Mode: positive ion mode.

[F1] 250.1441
m/z 83.0490,1 C5H7O+;84.0443,1 C4H6NO+;86.0603,3 C4H8NO+;97.0282,1 C5H5O2+;98.0598,2 C5H8NO+;104.0708,18 C4H10NO2+;111.0443,3 C6H7O2+;126.0551,3 C6H8NO2+;129.0550,2 C6H9O3+;134.0813,2 C5H12NO3+;138.0553,3 C7H8NO2+;140.0703,2 C7H10NO2+;154.0865,2 C8H12NO2+;158.0810,1 C7H12NO3+;158.1174,1 C8H16NO2+;168.0652,1 C8H10NO3+;176.1070,3 C11H14NO+;190.1223,2 C12H16NO+;196.0965,2 C10H14NO3+;200.0920,2;204.1021,2 C12H14NO2+;204.1391,2 C13H18NO+;206.1182,2 C12H16NO2+;218.1018,4;232.0966,3;232.1175,5;232.1342,2 C14H18NO2+;250.1433,100 C14H20NO3+ precursor.
Interpretation: Ion formula C14H20NO3+; adduct and structure open. Eluted at 0.7 min.

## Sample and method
Source given for the study: environmental samples
Mass spectrometer: Q Exactive
Extract: solid-phase extraction (PPL)
Setting: coral reef, Moorea
Material: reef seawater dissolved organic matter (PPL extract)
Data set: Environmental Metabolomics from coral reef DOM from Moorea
